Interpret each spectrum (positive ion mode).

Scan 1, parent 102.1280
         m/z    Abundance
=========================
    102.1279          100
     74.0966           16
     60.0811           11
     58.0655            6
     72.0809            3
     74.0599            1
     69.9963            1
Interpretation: The ion is C6H16N+. Confidence 1.00. RT 13.1 min. Collision energy 30.

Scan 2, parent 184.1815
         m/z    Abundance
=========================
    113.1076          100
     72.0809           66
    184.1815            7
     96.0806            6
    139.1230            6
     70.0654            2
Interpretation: The ion is C10H22N3+. Confidence 1.00. RT 13.1 min. Collision energy 30.

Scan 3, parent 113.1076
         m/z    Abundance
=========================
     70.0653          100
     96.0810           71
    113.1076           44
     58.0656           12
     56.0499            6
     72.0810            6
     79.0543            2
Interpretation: The ion is C6H13N2+. Confidence 1.00. RT 13.1 min. Collision energy 30.

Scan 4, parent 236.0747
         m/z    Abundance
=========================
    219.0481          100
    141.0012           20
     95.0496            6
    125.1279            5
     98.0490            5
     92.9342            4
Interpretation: Best structure, with high confidence: Diphenylsulfone, O=S(=O)(c1ccccc1)c1ccccc1 (C12H10O2S, [M+NH4]+). Confidence 0.95. RT 13.1 min. Collision energy 30.
Chance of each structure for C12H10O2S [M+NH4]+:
Diphenylsulfone, O=S(=O)(c1ccccc1)c1ccccc1 (95%)
something else (5%)

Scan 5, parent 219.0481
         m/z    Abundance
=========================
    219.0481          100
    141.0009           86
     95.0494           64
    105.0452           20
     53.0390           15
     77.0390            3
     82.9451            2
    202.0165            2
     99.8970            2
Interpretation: Likely formula C12H10O2S ([M+H]+, ion C12H11O2S+). Confidence 1.00. RT 13.1 min. Collision energy 30.
Chance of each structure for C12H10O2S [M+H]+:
Diphenylsulfone, O=S(=O)(c1ccccc1)c1ccccc1 (47%)
something else (53%)

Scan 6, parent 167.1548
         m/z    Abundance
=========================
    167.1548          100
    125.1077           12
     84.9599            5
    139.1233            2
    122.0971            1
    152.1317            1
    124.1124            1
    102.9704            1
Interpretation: The ion is C10H19N2+. Confidence 0.99. RT 13.1 min. Collision energy 30.

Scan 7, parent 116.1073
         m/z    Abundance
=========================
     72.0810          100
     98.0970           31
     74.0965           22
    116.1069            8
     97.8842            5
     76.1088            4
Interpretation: The ion is C6H14NO+. Confidence 1.00. RT 13.1 min. Collision energy 30.

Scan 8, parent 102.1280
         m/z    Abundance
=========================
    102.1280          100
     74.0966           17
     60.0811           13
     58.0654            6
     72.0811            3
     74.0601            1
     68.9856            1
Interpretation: The ion is C6H16N+. Confidence 1.00. RT 13.1 min. Collision energy 30.

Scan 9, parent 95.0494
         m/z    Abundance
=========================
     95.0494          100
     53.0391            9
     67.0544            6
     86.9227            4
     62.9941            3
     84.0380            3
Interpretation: The ion is C6H7O+. Confidence 0.97. RT 13.1 min. Collision energy 30.
Chance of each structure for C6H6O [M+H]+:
2-ethynylbut-3-enal, C#CC(C=C)C=O (19%)
2-methyltricyclo[1.1.0.02,4]butane-1-carbaldehyde, CC12C3C1C32C=O (4%)
2-methylpent-1-en-4-yn-1-one, C#CCC(C)=C=O (3%)
something else (74%)

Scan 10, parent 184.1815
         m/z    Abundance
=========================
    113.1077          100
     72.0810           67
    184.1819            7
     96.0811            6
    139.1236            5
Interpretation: The ion is C10H22N3+. Confidence 1.00. RT 13.2 min. Collision energy 30.

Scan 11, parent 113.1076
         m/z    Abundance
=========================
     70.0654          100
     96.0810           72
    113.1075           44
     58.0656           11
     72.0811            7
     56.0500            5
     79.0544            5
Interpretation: The ion is C6H13N2+. Confidence 1.00. RT 13.2 min. Collision energy 30.

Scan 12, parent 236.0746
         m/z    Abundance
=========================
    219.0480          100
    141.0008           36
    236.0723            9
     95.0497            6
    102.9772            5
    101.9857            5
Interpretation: Best structure, with high confidence: Diphenylsulfone, O=S(=O)(c1ccccc1)c1ccccc1 (C12H10O2S, [M+NH4]+). Likely class: Benzene and substituted derivatives. Confidence 0.95. RT 13.2 min. Collision energy 30.
Chance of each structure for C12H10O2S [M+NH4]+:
Diphenylsulfone, O=S(=O)(c1ccccc1)c1ccccc1 (95%)
something else (5%)

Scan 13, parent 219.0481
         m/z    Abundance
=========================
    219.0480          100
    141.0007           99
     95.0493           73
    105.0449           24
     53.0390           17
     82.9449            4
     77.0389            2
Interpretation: Likely formula C12H10O2S ([M+H]+, ion C12H11O2S+). Likely class: Benzene and substituted derivatives. Confidence 1.00. RT 13.2 min. Collision energy 30.
Chance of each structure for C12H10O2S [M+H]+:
Diphenylsulfone, O=S(=O)(c1ccccc1)c1ccccc1 (47%)
something else (53%)

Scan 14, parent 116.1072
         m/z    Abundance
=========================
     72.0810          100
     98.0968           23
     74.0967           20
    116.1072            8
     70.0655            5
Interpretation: The ion is C6H14NO+. Confidence 1.00. RT 13.2 min. Collision energy 30.

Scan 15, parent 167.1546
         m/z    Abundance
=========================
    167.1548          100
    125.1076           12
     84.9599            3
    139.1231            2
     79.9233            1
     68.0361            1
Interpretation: The ion is C10H19N2+. Confidence 0.99. RT 13.2 min. Collision energy 30.

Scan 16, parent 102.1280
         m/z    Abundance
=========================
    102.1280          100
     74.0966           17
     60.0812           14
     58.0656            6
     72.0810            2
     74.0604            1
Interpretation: The ion is C6H16N+. Confidence 1.00. RT 13.2 min. Collision energy 30.

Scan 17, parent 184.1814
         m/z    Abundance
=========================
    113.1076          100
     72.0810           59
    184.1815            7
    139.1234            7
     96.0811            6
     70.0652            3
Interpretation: The ion is C10H22N3+. Confidence 1.00. RT 13.2 min. Collision energy 30.

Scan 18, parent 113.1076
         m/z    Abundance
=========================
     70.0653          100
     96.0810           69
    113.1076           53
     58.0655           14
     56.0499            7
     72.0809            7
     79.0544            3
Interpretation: The ion is C6H13N2+. Confidence 1.00. RT 13.2 min. Collision energy 30.

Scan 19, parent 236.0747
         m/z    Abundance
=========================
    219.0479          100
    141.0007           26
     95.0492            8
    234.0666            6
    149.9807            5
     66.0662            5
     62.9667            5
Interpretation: Best structure, with high confidence: Diphenylsulfone, O=S(=O)(c1ccccc1)c1ccccc1 (C12H10O2S, [M+NH4]+). Likely class: Benzene and substituted derivatives. Confidence 0.95. RT 13.2 min. Collision energy 30.
Chance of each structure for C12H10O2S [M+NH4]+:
Diphenylsulfone, O=S(=O)(c1ccccc1)c1ccccc1 (95%)
something else (5%)

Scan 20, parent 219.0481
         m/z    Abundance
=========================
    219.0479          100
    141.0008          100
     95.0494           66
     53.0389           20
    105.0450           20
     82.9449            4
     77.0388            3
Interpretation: Likely formula C12H10O2S ([M+H]+, ion C12H11O2S+). Confidence 1.00. RT 13.2 min. Collision energy 30.
Chance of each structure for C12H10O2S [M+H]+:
Diphenylsulfone, O=S(=O)(c1ccccc1)c1ccccc1 (47%)
something else (53%)

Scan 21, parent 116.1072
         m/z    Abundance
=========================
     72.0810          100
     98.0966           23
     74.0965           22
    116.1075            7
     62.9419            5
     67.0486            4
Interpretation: The ion is C6H14NO+. Confidence 1.00. RT 13.2 min. Collision energy 30.

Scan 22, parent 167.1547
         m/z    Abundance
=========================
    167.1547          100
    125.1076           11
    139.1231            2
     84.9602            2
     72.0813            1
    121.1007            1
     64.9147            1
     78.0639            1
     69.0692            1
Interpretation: The ion is C10H19N2+. Confidence 1.00. RT 13.2 min. Collision energy 30.

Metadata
Species: Homo sapiens
Instrument: Thermo Q Exactive Plus Orbitrap
Sample: time: time point 11; material: jejunum lumen supernatant; method: HILIC, positive mode; factor: Time point 11
Data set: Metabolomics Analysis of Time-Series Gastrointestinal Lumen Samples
